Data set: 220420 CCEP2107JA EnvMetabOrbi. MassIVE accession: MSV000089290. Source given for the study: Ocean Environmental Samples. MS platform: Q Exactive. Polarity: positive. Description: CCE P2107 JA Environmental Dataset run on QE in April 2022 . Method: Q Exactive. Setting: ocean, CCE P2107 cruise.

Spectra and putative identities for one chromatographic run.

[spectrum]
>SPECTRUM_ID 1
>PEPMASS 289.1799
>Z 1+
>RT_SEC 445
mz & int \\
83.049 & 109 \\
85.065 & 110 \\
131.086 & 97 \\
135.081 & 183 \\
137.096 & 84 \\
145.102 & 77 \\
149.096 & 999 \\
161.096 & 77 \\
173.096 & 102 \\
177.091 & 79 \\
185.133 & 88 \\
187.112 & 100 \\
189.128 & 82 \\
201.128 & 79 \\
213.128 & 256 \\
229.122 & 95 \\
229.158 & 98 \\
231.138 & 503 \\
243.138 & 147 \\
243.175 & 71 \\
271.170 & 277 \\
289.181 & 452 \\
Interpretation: Composition C18H25O3+; not identified further. (p = 1.00).
Peak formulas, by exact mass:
  m/z 289.181 precursor
  m/z 271.170 C18H23O2+ loss of H2O
  m/z 243.175 C17H23O+ loss of CH2O2
  m/z 243.138 C16H19O2+ loss of C2H6O
  m/z 231.138 C15H19O2+ loss of C3H6O
  m/z 229.158 C16H21O+ loss of C2H4O2
  m/z 229.122 C15H17O2+ loss of C3H8O
  m/z 213.128 C15H17O+ loss of C3H8O2
  m/z 201.128 C14H17O+ loss of C4H8O2
  m/z 189.128 C13H17O+
  m/z 187.112 C13H15O+
  m/z 185.133 C14H17+
  m/z 177.091 C11H13O2+
  m/z 173.096 C12H13O+
  m/z 161.096 C11H13O+
  m/z 149.096 C10H13O+
  m/z 145.102 C11H13+
  m/z 137.096 C9H13O+
  m/z 135.081 C9H11O+
  m/z 131.086 C10H11+
  m/z 85.065 C5H9O+
  m/z 83.049 C5H7O+

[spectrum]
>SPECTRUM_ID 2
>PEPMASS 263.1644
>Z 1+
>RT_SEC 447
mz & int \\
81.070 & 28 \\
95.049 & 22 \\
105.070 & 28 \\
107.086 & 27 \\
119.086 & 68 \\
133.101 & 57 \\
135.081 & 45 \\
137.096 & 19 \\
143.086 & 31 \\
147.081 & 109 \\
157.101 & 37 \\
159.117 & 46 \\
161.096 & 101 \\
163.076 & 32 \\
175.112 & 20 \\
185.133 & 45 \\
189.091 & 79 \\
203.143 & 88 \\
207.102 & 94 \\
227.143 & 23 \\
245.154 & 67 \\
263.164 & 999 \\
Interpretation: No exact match. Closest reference: Terrecyclic Acid, C=C1C(=O)CC2C3CCC(C(=O)O)C12CC3(C)C ([M+H]+ 249.1485), shifted by +14.0157 (+CH2). Ion C16H23O3+, neutral C16H22O3. Treat the relationship as a lead only.
Peak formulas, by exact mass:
  m/z 263.164 precursor
  m/z 245.154 C16H21O2+ loss of H2O
  m/z 227.143 C16H19O+ loss of 2 H2O
  m/z 207.102 C12H15O3+ loss of C4H8
  m/z 203.143 C14H19O+ loss of C2H4O2
  m/z 189.091 C12H13O2+ loss of C4H10O
  m/z 185.133 C14H17+ loss of C2H6O3
  m/z 175.112 C12H15O+ loss of C4H8O2
  m/z 161.096 C11H13O+
  m/z 159.117 C12H15+
  m/z 157.101 C12H13+
  m/z 147.081 C10H11O+
  m/z 143.086 C11H11+
  m/z 137.096 C9H13O+
  m/z 119.086 C9H11+
  m/z 107.086 C8H11+
  m/z 105.070 C8H9+

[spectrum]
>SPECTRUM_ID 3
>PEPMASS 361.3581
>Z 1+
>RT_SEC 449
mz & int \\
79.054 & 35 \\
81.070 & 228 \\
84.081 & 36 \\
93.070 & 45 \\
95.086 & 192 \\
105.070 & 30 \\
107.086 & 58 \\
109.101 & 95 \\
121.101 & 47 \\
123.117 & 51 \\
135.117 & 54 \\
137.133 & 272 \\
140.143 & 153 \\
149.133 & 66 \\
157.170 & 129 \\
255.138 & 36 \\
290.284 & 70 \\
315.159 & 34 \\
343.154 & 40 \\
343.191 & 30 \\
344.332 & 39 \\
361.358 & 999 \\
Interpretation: Likely formula C24H44N2 ([M+H]+, ion C24H45N2+). (p = 0.93).
Possible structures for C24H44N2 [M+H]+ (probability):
  0.21 CC(C)=CCCC(C)=CCCC(C)=CCN(CC=C(C)C)CCCCN (in silico)
  0.79 none of these
Peak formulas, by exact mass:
  m/z 361.358 precursor
  m/z 344.332 C24H42N+ loss of NH3
  m/z 290.284 C20H36N+ loss of C4H9N
  m/z 157.170 C9H21N2+
  m/z 149.133 C11H17+
  m/z 140.143 C9H18N+
  m/z 137.133 C10H17+
  m/z 135.117 C10H15+
  m/z 123.117 C9H15+
  m/z 121.101 C9H13+
  m/z 109.101 C8H13+
  m/z 107.086 C8H11+
  m/z 105.070 C8H9+
  m/z 95.086 C7H11+
  m/z 93.070 C7H9+
  m/z 84.081 C5H10N+
  m/z 81.070 C6H9+
  m/z 79.054 C6H7+

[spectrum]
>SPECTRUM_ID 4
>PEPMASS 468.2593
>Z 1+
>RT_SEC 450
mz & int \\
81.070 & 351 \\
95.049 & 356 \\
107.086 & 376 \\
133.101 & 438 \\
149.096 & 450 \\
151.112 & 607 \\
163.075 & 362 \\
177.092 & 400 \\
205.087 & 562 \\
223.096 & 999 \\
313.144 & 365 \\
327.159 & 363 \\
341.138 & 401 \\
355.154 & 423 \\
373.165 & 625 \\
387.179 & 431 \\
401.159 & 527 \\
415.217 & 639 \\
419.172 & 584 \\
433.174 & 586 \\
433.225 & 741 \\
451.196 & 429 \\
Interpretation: Likely formula C24H34O8 ([M+NH4]+, ion C24H38NO8+). (p = 0.94).
Peak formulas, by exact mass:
  m/z 373.165 C21H25O6+ loss of C3H13NO2
  m/z 355.154 C21H23O5+
  m/z 223.096 C12H15O4+
  m/z 205.087 C12H13O3+
  m/z 177.092 C11H13O2+
  m/z 163.075 C10H11O2+
  m/z 151.112 C10H15O+
  m/z 149.096 C10H13O+
  m/z 107.086 C8H11+
  m/z 95.049 C6H7O+
  m/z 81.070 C6H9+

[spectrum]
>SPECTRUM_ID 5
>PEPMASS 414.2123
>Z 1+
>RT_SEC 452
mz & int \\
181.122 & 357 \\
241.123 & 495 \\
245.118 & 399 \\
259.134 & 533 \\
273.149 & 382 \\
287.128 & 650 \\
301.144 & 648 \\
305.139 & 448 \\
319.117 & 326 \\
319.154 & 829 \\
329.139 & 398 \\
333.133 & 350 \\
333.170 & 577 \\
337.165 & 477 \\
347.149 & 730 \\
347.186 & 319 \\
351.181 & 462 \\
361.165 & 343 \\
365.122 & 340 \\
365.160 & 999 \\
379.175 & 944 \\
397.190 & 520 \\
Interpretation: Likely formula C20H28O8 ([M+NH4]+, ion C20H32NO8+). (p = 0.97).
Peak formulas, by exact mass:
  m/z 379.175 C20H27O7+ loss of H2O + NH3
  m/z 365.160 C19H25O7+ loss of CH7NO
  m/z 361.165 C20H25O6+ loss of 2 H2O + NH3
  m/z 351.181 C19H27O6+ loss of CH5NO2
  m/z 347.149 C19H23O6+ loss of CH9NO2
  m/z 337.165 C18H25O6+ loss of C2H7NO2
  m/z 333.170 C19H25O5+ loss of CH7NO3
  m/z 333.133 C18H21O6+ loss of C2H11NO2
  m/z 329.139 C19H21O5+ loss of CH11NO3
  m/z 319.154 C18H23O5+ loss of C2H9NO3
  m/z 319.117 C17H19O6+ loss of C3H13NO2
  m/z 305.139 C17H21O5+
  m/z 301.144 C18H21O4+
  m/z 287.128 C17H19O4+
  m/z 273.149 C17H21O3+
  m/z 181.122 C11H17O2+

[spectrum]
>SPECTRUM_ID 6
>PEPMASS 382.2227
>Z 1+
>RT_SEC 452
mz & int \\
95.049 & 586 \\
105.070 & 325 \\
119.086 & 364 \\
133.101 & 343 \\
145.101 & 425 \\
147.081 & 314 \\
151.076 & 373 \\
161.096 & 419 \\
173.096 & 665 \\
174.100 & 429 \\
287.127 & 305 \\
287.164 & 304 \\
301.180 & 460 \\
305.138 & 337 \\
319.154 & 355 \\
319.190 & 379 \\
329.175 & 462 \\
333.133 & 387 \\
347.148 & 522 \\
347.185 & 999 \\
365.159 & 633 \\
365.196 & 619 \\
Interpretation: Likely formula C20H28O6 ([M+NH4]+, ion C20H32NO6+). (p = 0.99).
Possible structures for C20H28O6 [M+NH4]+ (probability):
  0.08 CC1CC2OC(=O)C3(C)C(=O)CCC(C)(C23)C12CCC1(COC(O)C1)O2
  0.05 CC1CC2OC(=O)C3(C)C(=O)CCC(C)(C23)C12CCC1(CCC(O)O1)O2
  0.05 CC12CCCC34COC(C)(CC(OC1=O)C23)C41CCC2(COC(O)C2)O1
  0.82 none of these
Peak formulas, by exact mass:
  m/z 365.196 C20H29O6+ loss of NH3
  m/z 347.185 C20H27O5+ loss of H2O + NH3
  m/z 329.175 C20H25O4+ loss of 2 H2O + NH3
  m/z 319.190 C19H27O4+ loss of CH5NO2
  m/z 319.154 C18H23O5+ loss of C2H9NO
  m/z 305.138 C17H21O5+ loss of C3H11NO
  m/z 301.180 C19H25O3+ loss of CH7NO3
  m/z 287.164 C18H23O3+ loss of C2H9NO3
  m/z 287.127 C17H19O4+ loss of C3H13NO2
  m/z 173.096 C12H13O+
  m/z 161.096 C11H13O+
  m/z 151.076 C9H11O2+
  m/z 147.081 C10H11O+
  m/z 145.101 C11H13+
  m/z 119.086 C9H11+
  m/z 105.070 C8H9+
  m/z 95.049 C6H7O+

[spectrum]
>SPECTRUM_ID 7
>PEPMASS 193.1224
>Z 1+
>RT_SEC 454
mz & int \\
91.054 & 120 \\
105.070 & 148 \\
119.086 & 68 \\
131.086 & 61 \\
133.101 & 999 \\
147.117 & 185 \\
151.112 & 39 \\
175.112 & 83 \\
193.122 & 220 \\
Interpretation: Composition C12H17O2+; not identified further. Possibly formed in the source. (p = 1.00).
Peak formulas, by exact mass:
  m/z 193.122 precursor
  m/z 175.112 C12H15O+ loss of H2O
  m/z 147.117 C11H15+ loss of CH2O2
  m/z 131.086 C10H11+ loss of C2H6O2
  m/z 119.086 C9H11+ loss of C3H6O2
  m/z 105.070 C8H9+ loss of C4H8O2
  m/z 91.054 C7H7+

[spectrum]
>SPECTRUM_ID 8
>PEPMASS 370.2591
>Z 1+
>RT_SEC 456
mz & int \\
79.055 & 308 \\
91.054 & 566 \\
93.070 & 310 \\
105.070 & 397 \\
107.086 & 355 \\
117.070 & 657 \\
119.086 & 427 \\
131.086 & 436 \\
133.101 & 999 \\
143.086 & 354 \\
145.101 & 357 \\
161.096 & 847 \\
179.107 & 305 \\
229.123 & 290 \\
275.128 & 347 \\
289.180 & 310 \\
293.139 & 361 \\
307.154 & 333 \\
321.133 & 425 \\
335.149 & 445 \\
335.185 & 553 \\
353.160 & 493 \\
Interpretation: Likely formula C20H32O5 ([M+NH4]+, ion C20H36NO5+). (p = 0.94).
Peak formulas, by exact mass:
  m/z 289.180 C18H25O3+ loss of C2H11NO2
  m/z 179.107 C11H15O2+
  m/z 161.096 C11H13O+
  m/z 145.101 C11H13+
  m/z 143.086 C11H11+
  m/z 131.086 C10H11+
  m/z 119.086 C9H11+
  m/z 117.070 C9H9+
  m/z 107.086 C8H11+
  m/z 105.070 C8H9+
  m/z 93.070 C7H9+
  m/z 91.054 C7H7+
  m/z 79.055 C6H7+

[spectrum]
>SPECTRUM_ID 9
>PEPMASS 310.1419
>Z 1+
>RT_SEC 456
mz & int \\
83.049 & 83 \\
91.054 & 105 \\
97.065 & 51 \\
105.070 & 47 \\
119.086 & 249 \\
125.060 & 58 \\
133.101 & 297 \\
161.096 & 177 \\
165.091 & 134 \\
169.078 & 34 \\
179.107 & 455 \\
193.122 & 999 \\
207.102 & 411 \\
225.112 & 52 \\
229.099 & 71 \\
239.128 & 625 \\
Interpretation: Composition C13H25ClNO5+; not identified further. (p = 0.92).
Peak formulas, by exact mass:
  m/z 229.099 C12H18ClO2+ loss of CH7NO3
  m/z 193.122 C12H17O2+
  m/z 179.107 C11H15O2+
  m/z 165.091 C10H13O2+
  m/z 161.096 C11H13O+
  m/z 125.060 C7H9O2+
  m/z 119.086 C9H11+
  m/z 105.070 C8H9+
  m/z 97.065 C6H9O+
  m/z 91.054 C7H7+
  m/z 83.049 C5H7O+

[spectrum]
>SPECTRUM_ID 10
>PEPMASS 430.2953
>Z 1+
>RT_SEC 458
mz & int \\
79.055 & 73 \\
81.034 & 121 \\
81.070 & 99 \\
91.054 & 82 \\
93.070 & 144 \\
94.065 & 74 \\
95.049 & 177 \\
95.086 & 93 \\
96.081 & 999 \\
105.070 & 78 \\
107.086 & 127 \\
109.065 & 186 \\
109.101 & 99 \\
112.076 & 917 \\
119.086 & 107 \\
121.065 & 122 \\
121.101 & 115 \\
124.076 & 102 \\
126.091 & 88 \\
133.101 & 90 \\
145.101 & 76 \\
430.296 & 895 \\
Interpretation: Composition C26H40NO4+; not identified further. (p = 1.00).
Peak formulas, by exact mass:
  m/z 430.296 precursor
  m/z 145.101 C11H13+
  m/z 126.091 C7H12NO+
  m/z 124.076 C7H10NO+
  m/z 121.101 C9H13+
  m/z 121.065 C8H9O+
  m/z 119.086 C9H11+
  m/z 112.076 C6H10NO+
  m/z 109.101 C8H13+
  m/z 109.065 C7H9O+
  m/z 107.086 C8H11+
  m/z 105.070 C8H9+
  m/z 96.081 C6H10N+
  m/z 95.086 C7H11+
  m/z 95.049 C6H7O+
  m/z 94.065 C6H8N+
  m/z 93.070 C7H9+
  m/z 91.054 C7H7+
  m/z 81.070 C6H9+
  m/z 81.034 C5H5O+
  m/z 79.055 C6H7+

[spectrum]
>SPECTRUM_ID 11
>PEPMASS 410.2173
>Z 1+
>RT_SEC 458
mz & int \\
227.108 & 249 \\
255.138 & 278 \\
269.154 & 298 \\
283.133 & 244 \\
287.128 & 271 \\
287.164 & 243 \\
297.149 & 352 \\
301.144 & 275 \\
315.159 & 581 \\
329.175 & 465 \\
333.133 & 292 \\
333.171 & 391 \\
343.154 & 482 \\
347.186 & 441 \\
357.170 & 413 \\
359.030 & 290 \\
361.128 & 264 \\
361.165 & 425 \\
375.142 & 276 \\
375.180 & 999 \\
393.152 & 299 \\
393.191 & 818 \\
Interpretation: Likely formula C21H28O7 ([M+NH4]+, ion C21H32NO7+). (p = 0.95).
Peak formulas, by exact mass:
  m/z 393.191 C21H29O7+ loss of NH3
  m/z 375.180 C21H27O6+ loss of H2O + NH3
  m/z 361.165 C20H25O6+ loss of CH7NO
  m/z 357.170 C21H25O5+ loss of 2 H2O + NH3
  m/z 347.186 C20H27O5+ loss of CH5NO2
  m/z 343.154 C20H23O5+ loss of CH9NO2
  m/z 333.171 C19H25O5+ loss of C2H7NO2
  m/z 333.133 C18H21O6+ loss of C3H11NO
  m/z 329.175 C20H25O4+ loss of CH7NO3
  m/z 315.159 C19H23O4+ loss of C2H9NO3
  m/z 301.144 C18H21O4+
  m/z 297.149 C19H21O3+
  m/z 287.164 C18H23O3+
  m/z 283.133 C18H19O3+
  m/z 269.154 C18H21O2+

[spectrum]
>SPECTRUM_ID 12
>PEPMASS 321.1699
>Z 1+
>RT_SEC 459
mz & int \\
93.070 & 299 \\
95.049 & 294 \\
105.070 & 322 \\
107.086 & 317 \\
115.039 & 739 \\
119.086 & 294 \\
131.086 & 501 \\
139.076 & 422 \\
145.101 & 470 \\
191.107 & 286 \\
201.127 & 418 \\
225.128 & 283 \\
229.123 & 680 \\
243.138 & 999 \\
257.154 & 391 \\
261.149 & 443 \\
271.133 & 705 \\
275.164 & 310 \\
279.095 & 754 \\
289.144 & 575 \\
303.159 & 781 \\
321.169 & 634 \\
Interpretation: Composition C18H25O5+; not identified further. (p = 0.99).
Possible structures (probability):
  0.25 COC1OC(=O)CC2C3(C)CCCC(C)(C(C)=O)C3C(O)C3OC132 as [M+H-H2O]+
  0.11 COC12CCC3(CO1)C1CCCC(=O)C1CC1OC(=O)C2(C)C13 as [M+H]+ (in silico)
  0.64 none of these
Peak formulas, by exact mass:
  m/z 321.169 precursor
  m/z 303.159 C18H23O4+ loss of H2O
  m/z 289.144 C17H21O4+ loss of CH4O
  m/z 275.164 C17H23O3+ loss of CH2O2
  m/z 271.133 C17H19O3+ loss of CH6O2
  m/z 261.149 C16H21O3+ loss of C2H4O2
  m/z 257.154 C17H21O2+ loss of CH2O2 + H2O
  m/z 243.138 C16H19O2+ loss of C2H6O3
  m/z 229.123 C15H17O2+ loss of C3H8O3
  m/z 225.128 C16H17O+ loss of C2H8O4
  m/z 201.127 C14H17O+
  m/z 191.107 C12H15O2+
  m/z 145.101 C11H13+
  m/z 139.076 C8H11O2+
  m/z 131.086 C10H11+
  m/z 119.086 C9H11+
  m/z 115.039 C5H7O3+
  m/z 107.086 C8H11+
  m/z 105.070 C8H9+
  m/z 95.049 C6H7O+
  m/z 93.070 C7H9+

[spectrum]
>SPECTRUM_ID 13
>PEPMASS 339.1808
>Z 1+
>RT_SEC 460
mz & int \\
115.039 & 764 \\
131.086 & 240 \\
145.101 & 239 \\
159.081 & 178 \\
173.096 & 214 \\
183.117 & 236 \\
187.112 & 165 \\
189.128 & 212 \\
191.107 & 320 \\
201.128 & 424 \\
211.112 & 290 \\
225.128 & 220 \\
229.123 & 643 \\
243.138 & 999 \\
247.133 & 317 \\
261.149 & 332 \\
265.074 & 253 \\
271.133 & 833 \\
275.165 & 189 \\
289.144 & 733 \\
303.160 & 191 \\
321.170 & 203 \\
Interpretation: Likely formula C18H26O6 ([M+H]+, ion C18H27O6+). (p = 0.95).
Peak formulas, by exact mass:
  m/z 321.170 C18H25O5+ loss of H2O
  m/z 303.160 C18H23O4+ loss of 2 H2O
  m/z 289.144 C17H21O4+ loss of CH6O2
  m/z 275.165 C17H23O3+ loss of CH2O2 + H2O
  m/z 271.133 C17H19O3+ loss of CH8O3
  m/z 261.149 C16H21O3+ loss of C2H6O3
  m/z 247.133 C15H19O3+ loss of C3H8O3
  m/z 243.138 C16H19O2+ loss of C2H8O4
  m/z 229.123 C15H17O2+
  m/z 225.128 C16H17O+
  m/z 211.112 C15H15O+
  m/z 201.128 C14H17O+
  m/z 191.107 C12H15O2+
  m/z 189.128 C13H17O+
  m/z 187.112 C13H15O+
  m/z 183.117 C14H15+
  m/z 173.096 C12H13O+
  m/z 159.081 C11H11O+
  m/z 145.101 C11H13+
  m/z 131.086 C10H11+
  m/z 115.039 C5H7O3+

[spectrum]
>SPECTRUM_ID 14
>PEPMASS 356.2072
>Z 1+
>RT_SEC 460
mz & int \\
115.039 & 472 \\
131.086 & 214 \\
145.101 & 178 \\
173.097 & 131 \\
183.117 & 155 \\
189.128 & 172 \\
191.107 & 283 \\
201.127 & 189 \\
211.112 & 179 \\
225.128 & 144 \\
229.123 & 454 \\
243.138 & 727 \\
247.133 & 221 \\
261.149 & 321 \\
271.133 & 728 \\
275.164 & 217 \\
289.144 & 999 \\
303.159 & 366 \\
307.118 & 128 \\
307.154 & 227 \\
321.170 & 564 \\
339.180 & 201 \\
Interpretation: Likely formula C18H26O6 ([M+NH4]+, ion C18H30NO6+). (p = 1.00).
Peak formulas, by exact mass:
  m/z 339.180 C18H27O6+ loss of NH3
  m/z 321.170 C18H25O5+ loss of H2O + NH3
  m/z 307.154 C17H23O5+ loss of CH7NO
  m/z 303.159 C18H23O4+ loss of 2 H2O + NH3
  m/z 289.144 C17H21O4+ loss of CH9NO2
  m/z 275.164 C17H23O3+ loss of CH7NO3
  m/z 271.133 C17H19O3+ loss of CH11NO3
  m/z 261.149 C16H21O3+ loss of C2H9NO3
  m/z 247.133 C15H19O3+
  m/z 243.138 C16H19O2+
  m/z 229.123 C15H17O2+
  m/z 225.128 C16H17O+
  m/z 211.112 C15H15O+
  m/z 191.107 C12H15O2+
  m/z 189.128 C13H17O+
  m/z 183.117 C14H15+
  m/z 173.097 C12H13O+
  m/z 145.101 C11H13+
  m/z 131.086 C10H11+
  m/z 115.039 C5H7O3+

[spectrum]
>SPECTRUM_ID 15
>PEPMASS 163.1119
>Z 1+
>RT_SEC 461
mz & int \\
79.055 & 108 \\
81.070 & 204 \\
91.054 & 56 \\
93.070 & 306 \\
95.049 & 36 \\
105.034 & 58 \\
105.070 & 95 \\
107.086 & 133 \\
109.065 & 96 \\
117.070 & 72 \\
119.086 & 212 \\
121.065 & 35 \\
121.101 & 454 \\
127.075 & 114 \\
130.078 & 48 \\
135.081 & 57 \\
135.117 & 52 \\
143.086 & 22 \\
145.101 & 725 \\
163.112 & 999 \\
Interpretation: Composition C11H15O+; not identified further. (p = 1.00).
Peak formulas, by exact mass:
  m/z 163.112 precursor
  m/z 145.101 C11H13+ loss of H2O
  m/z 135.117 C10H15+ loss of CO
  m/z 135.081 C9H11O+ loss of C2H4
  m/z 121.101 C9H13+ loss of C2H2O
  m/z 121.065 C8H9O+ loss of C3H6
  m/z 119.086 C9H11+ loss of C2H4O
  m/z 117.070 C9H9+ loss of C2H6O
  m/z 109.065 C7H9O+ loss of C4H6
  m/z 107.086 C8H11+ loss of C3H4O
  m/z 105.070 C8H9+ loss of C3H6O
  m/z 105.034 C7H5O+ loss of C4H10
  m/z 95.049 C6H7O+ loss of C5H8
  m/z 93.070 C7H9+ loss of C4H6O
  m/z 91.054 C7H7+ loss of C4H8O
  m/z 81.070 C6H9+ loss of C5H6O
  m/z 79.055 C6H7+ loss of C5H8O

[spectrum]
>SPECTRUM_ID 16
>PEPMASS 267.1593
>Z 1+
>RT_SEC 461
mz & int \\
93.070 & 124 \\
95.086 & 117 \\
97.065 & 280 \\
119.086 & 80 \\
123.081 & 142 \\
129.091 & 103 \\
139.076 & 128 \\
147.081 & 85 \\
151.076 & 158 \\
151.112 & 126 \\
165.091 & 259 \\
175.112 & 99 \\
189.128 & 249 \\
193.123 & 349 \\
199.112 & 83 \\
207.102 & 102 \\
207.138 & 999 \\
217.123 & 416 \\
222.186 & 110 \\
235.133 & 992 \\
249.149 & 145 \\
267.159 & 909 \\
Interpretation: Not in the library, but it fragments like Methyl jasmonate (CCC=CCC1C(=O)CCC1CC(=O)OC) offset by +42.0106 = +C2H2O. So [M+H]+ of C15H22O4. Treat the relationship as a lead only.
Peak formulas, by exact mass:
  m/z 267.159 precursor
  m/z 249.149 C15H21O3+ loss of H2O
  m/z 235.133 C14H19O3+ loss of CH4O
  m/z 217.123 C14H17O2+ loss of CH6O2
  m/z 207.138 C13H19O2+ loss of C2H4O2
  m/z 207.102 C12H15O3+ loss of C3H8O
  m/z 193.123 C12H17O2+ loss of C3H6O2
  m/z 189.128 C13H17O+ loss of C2H6O3
  m/z 175.112 C12H15O+ loss of C3H8O3
  m/z 165.091 C10H13O2+
  m/z 151.112 C10H15O+
  m/z 151.076 C9H11O2+
  m/z 147.081 C10H11O+
  m/z 139.076 C8H11O2+
  m/z 123.081 C8H11O+
  m/z 119.086 C9H11+
  m/z 97.065 C6H9O+
  m/z 95.086 C7H11+
  m/z 93.070 C7H9+

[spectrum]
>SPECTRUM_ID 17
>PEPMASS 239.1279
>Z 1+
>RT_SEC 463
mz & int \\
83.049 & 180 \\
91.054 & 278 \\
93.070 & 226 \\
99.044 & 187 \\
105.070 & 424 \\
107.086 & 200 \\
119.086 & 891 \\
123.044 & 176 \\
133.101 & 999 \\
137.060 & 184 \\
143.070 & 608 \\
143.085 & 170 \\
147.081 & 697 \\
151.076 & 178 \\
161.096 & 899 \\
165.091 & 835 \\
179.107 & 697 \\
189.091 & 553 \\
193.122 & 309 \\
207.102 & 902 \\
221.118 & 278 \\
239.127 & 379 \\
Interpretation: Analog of Methyl jasmonate (CCC=CCC1C(=O)CCC1CC(=O)OC); mass difference +13.9793, +O -H2. That gives C13H18O4 ([M+H]+). The link is tentative.
Peak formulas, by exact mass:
  m/z 239.127 precursor
  m/z 221.118 C13H17O3+ loss of H2O
  m/z 207.102 C12H15O3+ loss of CH4O
  m/z 193.122 C12H17O2+ loss of CH2O2
  m/z 189.091 C12H13O2+ loss of CH6O2
  m/z 179.107 C11H15O2+ loss of C2H4O2
  m/z 165.091 C10H13O2+ loss of C3H6O2
  m/z 161.096 C11H13O+ loss of C2H6O3
  m/z 151.076 C9H11O2+ loss of C4H8O2
  m/z 147.081 C10H11O+ loss of C3H8O3
  m/z 137.060 C8H9O2+
  m/z 123.044 C7H7O2+
  m/z 119.086 C9H11+
  m/z 107.086 C8H11+
  m/z 105.070 C8H9+
  m/z 99.044 C5H7O2+
  m/z 93.070 C7H9+
  m/z 91.054 C7H7+
  m/z 83.049 C5H7O+

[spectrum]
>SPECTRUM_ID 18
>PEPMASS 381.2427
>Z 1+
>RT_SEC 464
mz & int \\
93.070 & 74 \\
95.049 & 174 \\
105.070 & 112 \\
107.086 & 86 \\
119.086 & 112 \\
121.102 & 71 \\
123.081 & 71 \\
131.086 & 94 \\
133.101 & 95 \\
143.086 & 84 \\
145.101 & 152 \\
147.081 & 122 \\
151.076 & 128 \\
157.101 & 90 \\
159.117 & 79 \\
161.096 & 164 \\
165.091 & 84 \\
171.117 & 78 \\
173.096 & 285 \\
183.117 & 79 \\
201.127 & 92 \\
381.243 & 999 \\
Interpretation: Composition C25H33O3+; not identified further. (p = 0.96).
Peak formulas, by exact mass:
  m/z 381.243 precursor
  m/z 201.127 C14H17O+
  m/z 183.117 C14H15+
  m/z 173.096 C12H13O+
  m/z 171.117 C13H15+
  m/z 165.091 C10H13O2+
  m/z 161.096 C11H13O+
  m/z 159.117 C12H15+
  m/z 157.101 C12H13+
  m/z 151.076 C9H11O2+
  m/z 147.081 C10H11O+
  m/z 145.101 C11H13+
  m/z 143.086 C11H11+
  m/z 131.086 C10H11+
  m/z 123.081 C8H11O+
  m/z 121.102 C9H13+
  m/z 119.086 C9H11+
  m/z 107.086 C8H11+
  m/z 105.070 C8H9+
  m/z 95.049 C6H7O+
  m/z 93.070 C7H9+

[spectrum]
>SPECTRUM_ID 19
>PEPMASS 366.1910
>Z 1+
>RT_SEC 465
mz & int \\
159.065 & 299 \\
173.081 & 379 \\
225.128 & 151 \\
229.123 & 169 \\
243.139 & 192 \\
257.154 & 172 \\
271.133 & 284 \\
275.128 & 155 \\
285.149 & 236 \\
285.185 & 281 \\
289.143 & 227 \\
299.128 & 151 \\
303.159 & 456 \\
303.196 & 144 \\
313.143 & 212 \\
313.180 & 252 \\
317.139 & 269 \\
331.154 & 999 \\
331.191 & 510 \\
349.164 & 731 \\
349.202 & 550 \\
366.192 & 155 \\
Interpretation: Likely formula C19H24O6 ([M+NH4]+, ion C19H28NO6+). (p = 1.00).
Peak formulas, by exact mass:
  m/z 366.192 precursor
  m/z 349.164 C19H25O6+ loss of NH3
  m/z 331.154 C19H23O5+ loss of H2O + NH3
  m/z 317.139 C18H21O5+ loss of CH7NO
  m/z 313.143 C19H21O4+ loss of 2 H2O + NH3
  m/z 303.159 C18H23O4+ loss of CH5NO2
  m/z 299.128 C18H19O4+ loss of CH9NO2
  m/z 289.143 C17H21O4+ loss of C2H7NO2
  m/z 285.149 C18H21O3+ loss of CH7NO3
  m/z 275.128 C16H19O4+ loss of C3H9NO2
  m/z 271.133 C17H19O3+ loss of C2H9NO3
  m/z 257.154 C17H21O2+
  m/z 243.139 C16H19O2+
  m/z 229.123 C15H17O2+
  m/z 225.128 C16H17O+
  m/z 173.081 C8H13O4+
  m/z 159.065 C7H11O4+

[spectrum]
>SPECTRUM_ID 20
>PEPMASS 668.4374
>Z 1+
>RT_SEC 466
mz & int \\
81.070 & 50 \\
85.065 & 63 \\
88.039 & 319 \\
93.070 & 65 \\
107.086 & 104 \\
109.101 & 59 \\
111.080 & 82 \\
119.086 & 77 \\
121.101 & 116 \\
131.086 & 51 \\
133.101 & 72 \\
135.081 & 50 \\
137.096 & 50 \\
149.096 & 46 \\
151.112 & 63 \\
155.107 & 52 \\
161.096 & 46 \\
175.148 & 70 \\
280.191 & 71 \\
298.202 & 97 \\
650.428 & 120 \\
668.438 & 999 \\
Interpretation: Composition C36H62NO10+; not identified further. (p = 0.99).
Peak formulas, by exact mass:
  m/z 668.438 precursor
  m/z 650.428 C36H60NO9+ loss of H2O
  m/z 298.202 C16H28NO4+
  m/z 280.191 C16H26NO3+
  m/z 175.148 C13H19+
  m/z 161.096 C11H13O+
  m/z 155.107 C9H15O2+
  m/z 151.112 C10H15O+
  m/z 149.096 C10H13O+
  m/z 137.096 C9H13O+
  m/z 135.081 C9H11O+
  m/z 131.086 C10H11+
  m/z 121.101 C9H13+
  m/z 119.086 C9H11+
  m/z 111.080 C7H11O+
  m/z 109.101 C8H13+
  m/z 107.086 C8H11+
  m/z 93.070 C7H9+
  m/z 88.039 C3H6NO2+
  m/z 85.065 C5H9O+
  m/z 81.070 C6H9+

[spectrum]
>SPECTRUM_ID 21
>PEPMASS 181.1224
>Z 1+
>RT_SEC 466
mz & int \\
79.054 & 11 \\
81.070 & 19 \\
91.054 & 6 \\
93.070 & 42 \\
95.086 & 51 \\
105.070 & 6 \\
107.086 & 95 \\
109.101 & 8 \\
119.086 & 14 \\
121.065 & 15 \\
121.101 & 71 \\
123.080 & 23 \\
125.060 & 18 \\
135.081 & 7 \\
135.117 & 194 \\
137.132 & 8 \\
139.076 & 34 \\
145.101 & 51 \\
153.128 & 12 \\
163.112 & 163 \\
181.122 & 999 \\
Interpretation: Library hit: Dihydroactinidiolide; C11H16O2; [M+H]+; CC1(C)CCCC2(C)OC(=O)C=C12.
Peak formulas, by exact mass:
  m/z 181.122 precursor
  m/z 163.112 C11H15O+ loss of H2O
  m/z 153.128 C10H17O+ loss of CO
  m/z 145.101 C11H13+ loss of 2 H2O
  m/z 139.076 C8H11O2+ loss of C3H6
  m/z 137.132 C10H17+ loss of CO2
  m/z 135.117 C10H15+ loss of CH2O2
  m/z 125.060 C7H9O2+ loss of C4H8
  m/z 123.080 C8H11O+ loss of C3H6O
  m/z 121.101 C9H13+ loss of C2H4O2
  m/z 121.065 C8H9O+ loss of C3H8O
  m/z 119.086 C9H11+ loss of C2H6O2
  m/z 109.101 C8H13+ loss of C3H4O2
  m/z 107.086 C8H11+ loss of C3H6O2
  m/z 105.070 C8H9+ loss of C3H8O2
  m/z 95.086 C7H11+ loss of C4H6O2
  m/z 93.070 C7H9+ loss of C4H8O2
  m/z 91.054 C7H7+ loss of C4H10O2
  m/z 81.070 C6H9+
  m/z 79.054 C6H7+

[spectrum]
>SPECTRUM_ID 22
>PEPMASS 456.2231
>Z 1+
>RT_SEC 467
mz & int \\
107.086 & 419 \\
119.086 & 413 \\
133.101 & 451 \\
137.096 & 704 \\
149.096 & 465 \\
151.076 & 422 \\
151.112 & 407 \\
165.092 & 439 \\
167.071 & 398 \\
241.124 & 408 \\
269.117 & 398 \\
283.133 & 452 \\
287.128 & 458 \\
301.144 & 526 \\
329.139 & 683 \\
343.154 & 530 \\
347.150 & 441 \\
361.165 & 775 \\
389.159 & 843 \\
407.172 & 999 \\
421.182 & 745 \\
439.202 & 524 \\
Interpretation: Composition C22H34NO9+; not identified further. (p = 1.00).
Peak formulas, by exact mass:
  m/z 407.172 C21H27O8+ loss of CH7NO
  m/z 389.159 C21H25O7+ loss of CH9NO2
  m/z 361.165 C20H25O6+ loss of C2H9NO3
  m/z 347.150 C19H23O6+
  m/z 343.154 C20H23O5+
  m/z 329.139 C19H21O5+
  m/z 167.071 C9H11O3+
  m/z 165.092 C10H13O2+
  m/z 151.112 C10H15O+
  m/z 151.076 C9H11O2+
  m/z 149.096 C10H13O+
  m/z 137.096 C9H13O+
  m/z 119.086 C9H11+
  m/z 107.086 C8H11+

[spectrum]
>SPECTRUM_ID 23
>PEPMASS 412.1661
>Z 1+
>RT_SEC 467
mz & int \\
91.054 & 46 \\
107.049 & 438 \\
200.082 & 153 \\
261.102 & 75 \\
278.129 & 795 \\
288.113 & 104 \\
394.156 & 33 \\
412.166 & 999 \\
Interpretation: [M+H]+ of Coelenteramide (C25H21N3O3); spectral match. OC(Cc1ccc(O)cc1)=Nc1ncc(-c2ccc(O)cc2)nc1Cc1ccccc1.
Peak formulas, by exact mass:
  m/z 412.166 precursor
  m/z 394.156 C25H20N3O2+ loss of H2O
  m/z 288.113 C18H14N3O+
  m/z 278.129 C17H16N3O+
  m/z 261.102 C17H13N2O+ (*c1ncc(-c2ccc(O)cc2)nc1Cc1ccccc1)
  m/z 200.082 C11H10N3O+
  m/z 107.049 C7H7O+ hydroxybenzyl
  m/z 91.054 C7H7+ benzyl/tropylium

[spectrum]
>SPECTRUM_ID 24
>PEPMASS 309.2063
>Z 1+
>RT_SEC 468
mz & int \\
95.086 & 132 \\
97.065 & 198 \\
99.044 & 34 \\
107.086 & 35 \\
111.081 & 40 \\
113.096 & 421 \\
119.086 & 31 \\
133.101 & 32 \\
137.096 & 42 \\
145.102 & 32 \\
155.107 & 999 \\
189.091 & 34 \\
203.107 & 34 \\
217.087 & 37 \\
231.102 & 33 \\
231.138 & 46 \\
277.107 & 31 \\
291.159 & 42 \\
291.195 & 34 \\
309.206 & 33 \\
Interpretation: Composition C18H29O4+; not identified further. (p = 1.00).
Peak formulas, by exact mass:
  m/z 309.206 precursor
  m/z 231.138 C15H19O2+ loss of C3H10O2
  m/z 155.107 C9H15O2+
  m/z 137.096 C9H13O+
  m/z 113.096 C7H13O+
  m/z 111.081 C7H11O+
  m/z 97.065 C6H9O+
  m/z 95.086 C7H11+

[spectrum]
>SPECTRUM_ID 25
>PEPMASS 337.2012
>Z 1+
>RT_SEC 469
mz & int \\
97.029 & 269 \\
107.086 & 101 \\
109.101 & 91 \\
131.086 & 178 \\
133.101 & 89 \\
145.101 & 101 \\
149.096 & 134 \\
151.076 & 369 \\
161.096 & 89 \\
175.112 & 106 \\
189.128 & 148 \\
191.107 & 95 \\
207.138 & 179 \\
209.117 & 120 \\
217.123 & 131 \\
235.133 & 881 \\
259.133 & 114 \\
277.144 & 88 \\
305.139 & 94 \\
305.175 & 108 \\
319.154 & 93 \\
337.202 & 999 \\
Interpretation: Composition C19H29O5+; not identified further. (p = 1.00).
Peak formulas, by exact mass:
  m/z 337.202 precursor
  m/z 305.175 C18H25O4+ loss of CH4O
  m/z 277.144 C16H21O4+ loss of C3H8O
  m/z 259.133 C16H19O3+ loss of C3H10O2
  m/z 235.133 C14H19O3+
  m/z 217.123 C14H17O2+
  m/z 209.117 C12H17O3+
  m/z 207.138 C13H19O2+
  m/z 191.107 C12H15O2+
  m/z 189.128 C13H17O+
  m/z 175.112 C12H15O+
  m/z 161.096 C11H13O+
  m/z 151.076 C9H11O2+
  m/z 149.096 C10H13O+
  m/z 145.101 C11H13+
  m/z 131.086 C10H11+
  m/z 109.101 C8H13+
  m/z 107.086 C8H11+
  m/z 97.029 C5H5O2+
